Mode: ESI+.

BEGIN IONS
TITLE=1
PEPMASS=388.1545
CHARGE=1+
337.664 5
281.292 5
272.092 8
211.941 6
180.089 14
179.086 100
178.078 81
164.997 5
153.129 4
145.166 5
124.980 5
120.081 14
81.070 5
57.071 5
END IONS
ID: C24H22NO4+; most likely C24H21NO4 as [M+H]+. No structure assigned. (p = 0.97). Retention 10.8 min. CE 55.
Possible structures for C24H21NO4 [M+H]+ (probability): Fmoc-phenylalanine, O=C(NC(Cc1ccccc1)C(=O)O)OCC1c2ccccc2-c2ccccc21: 0.50; CN(C(=O)OCC1c2ccccc2-c2ccccc21)C(C(=O)O)c1ccccc1: 0.05; O=C(NCC(C(=O)O)c1ccccc1)OCC1c2ccccc2-c2ccccc21: 0.05; not listed: 0.40
Annotated peaks: 57.071: C4H9+; 81.070: C6H9+; 120.081: C8H10N+; 178.078: C14H10+•; 179.086: C14H11+

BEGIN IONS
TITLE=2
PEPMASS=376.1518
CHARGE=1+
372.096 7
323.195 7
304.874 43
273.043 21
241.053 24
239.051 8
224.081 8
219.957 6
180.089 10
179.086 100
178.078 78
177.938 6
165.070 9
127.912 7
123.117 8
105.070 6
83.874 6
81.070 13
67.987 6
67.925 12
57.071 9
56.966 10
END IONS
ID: Composition C21H23NNaO4+; not identified further. Another ion of the same compound would help confirm this. (p = 0.96). Retention 10.8 min. CE 55.
Annotated peaks: 57.071: C4H9+; 81.070: C6H9+; 105.070: C8H9+; 123.117: C9H15+; 165.070: C13H9+; 178.078: C14H10+•; 179.086: C14H11+

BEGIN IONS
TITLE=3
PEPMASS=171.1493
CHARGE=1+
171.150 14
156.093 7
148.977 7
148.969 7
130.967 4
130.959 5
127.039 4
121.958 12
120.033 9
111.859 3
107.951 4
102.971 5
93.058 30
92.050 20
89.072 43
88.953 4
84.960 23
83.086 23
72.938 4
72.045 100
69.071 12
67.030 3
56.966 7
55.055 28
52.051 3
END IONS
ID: C9H19N2O+; most likely C9H18N2O as [M+H]+. No structure assigned. (p = 0.93). Retention 10.8 min. CE 55.
Possible structures for C9H18N2O [M+H]+ (probability): 3-Cyclohexyl-1,1-dimethylurea, CN(C)C(=O)NC1CCCCC1: 0.19; not listed: 0.81
Annotated peaks: 55.055: C4H7+; 69.071: C5H9+; 72.045: C3H6NO+ loss of C6H13N; 83.086: C6H11+ loss of C3H8N2O; 89.072: C3H9N2O+ loss of C6H10; 92.050: C6H6N+ loss of C3H13NO; 93.058: C6H7N+•; 171.150: C9H19N2O+ precursor

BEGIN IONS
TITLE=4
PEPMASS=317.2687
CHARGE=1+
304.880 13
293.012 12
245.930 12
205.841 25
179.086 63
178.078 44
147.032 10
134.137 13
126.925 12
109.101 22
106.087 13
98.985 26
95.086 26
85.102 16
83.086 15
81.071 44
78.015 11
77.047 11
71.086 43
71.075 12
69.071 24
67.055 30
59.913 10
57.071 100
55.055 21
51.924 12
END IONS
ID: C18H37O4+; most likely C18H36O4 as [M+H]+. No structure assigned. (p = 0.93). Retention 10.7 min. CE 55.
Annotated peaks: 55.055: C4H7+; 57.071: C4H9+; 67.055: C5H7+; 69.071: C5H9+; 71.086: C5H11+; 81.071: C6H9+; 83.086: C6H11+; 85.102: C6H13+; 95.086: C7H11+; 109.101: C8H13+

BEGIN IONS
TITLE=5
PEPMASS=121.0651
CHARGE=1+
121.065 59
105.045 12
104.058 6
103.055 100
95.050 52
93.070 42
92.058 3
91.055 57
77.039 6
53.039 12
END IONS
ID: Composition C8H9O+; not identified further. May be an in-source fragment. (p = 1.00). Retention 10.7 min. CE 55.
Annotated peaks: 53.039: C4H5+ loss of C4H4O; 77.039: C6H5+ loss of C2H4O; 91.055: C7H7+ loss of CH2O; 93.070: C7H9+ loss of CO; 95.050: C6H7O+ loss of C2H2; 103.055: C8H7+ loss of H2O; 121.065: C8H9O+ precursor

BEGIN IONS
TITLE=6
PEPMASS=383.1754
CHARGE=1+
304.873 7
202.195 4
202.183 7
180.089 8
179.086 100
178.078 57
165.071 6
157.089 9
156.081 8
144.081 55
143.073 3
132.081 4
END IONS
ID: C25H23N2O2+; most likely C25H22N2O2 as [M+H]+. No structure assigned. (p = 0.98). Retention 10.8 min. CE 55.
Possible structures for C25H22N2O2 [M+H]+ (probability): 9H-fluoren-9-ylmethyl N-[2-(1H-indol-3-yl)ethyl]carbamate, O=C(NCCc1c[nH]c2ccccc12)OCC1c2ccccc2-c2ccccc21 (in silico): 0.14; not listed: 0.86
Annotated peaks: 132.081: C9H10N+; 144.081: C10H10N+; 156.081: C11H10N+; 165.071: C13H9+; 178.078: C14H10+•; 179.086: C14H11+

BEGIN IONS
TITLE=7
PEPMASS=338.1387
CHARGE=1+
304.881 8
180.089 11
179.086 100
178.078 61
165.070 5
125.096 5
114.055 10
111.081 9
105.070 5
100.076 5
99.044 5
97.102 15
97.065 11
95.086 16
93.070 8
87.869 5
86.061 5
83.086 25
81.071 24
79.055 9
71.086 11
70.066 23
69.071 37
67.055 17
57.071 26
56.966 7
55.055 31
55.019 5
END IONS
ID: Composition C20H20NO4+; not identified further. Likely class: Fluorenes. (p = 1.00). Retention 10.8 min. CE 55.
Annotated peaks: 55.019: C3H3O+; 55.055: C4H7+; 57.071: C4H9+; 67.055: C5H7+; 69.071: C5H9+; 70.066: C4H8N+; 71.086: C5H11+; 79.055: C6H7+; 81.071: C6H9+; 83.086: C6H11+; 86.061: C4H8NO+; 93.070: C7H9+; 95.086: C7H11+; 97.065: C6H9O+; 97.102: C7H13+; 99.044: C5H7O2+; 100.076: C5H10NO+; 105.070: C8H9+; 111.081: C7H11O+; 114.055: C5H8NO2+; 125.096: C8H13O+; 165.070: C13H9+; 178.078: C14H10+•; 179.086: C14H11+

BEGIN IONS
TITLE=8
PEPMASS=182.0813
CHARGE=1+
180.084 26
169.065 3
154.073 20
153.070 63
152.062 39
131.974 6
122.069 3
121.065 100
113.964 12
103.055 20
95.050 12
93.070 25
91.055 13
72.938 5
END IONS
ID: Composition C9H12NO3+; not identified further. (p = 1.00). Retention 10.7 min. CE 55.
Annotated peaks: 91.055: C7H7+ loss of C2H5NO3; 93.070: C7H9+ loss of C2H3NO3; 95.050: C6H7O+ loss of C3H5NO2; 103.055: C8H7+ loss of CH5NO3; 121.065: C8H9O+ loss of CH3NO2

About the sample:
Organism or sample type: Bacteroides fragilis
Acquired on: Thermo Q-Exactive HF
Method: Fmoc-derivatization-LC-HRMS
Material: microbial cells
Time: 24 h
Strain: ATCC 25285
Treatment: 13C-labelled inulin tracer
Title: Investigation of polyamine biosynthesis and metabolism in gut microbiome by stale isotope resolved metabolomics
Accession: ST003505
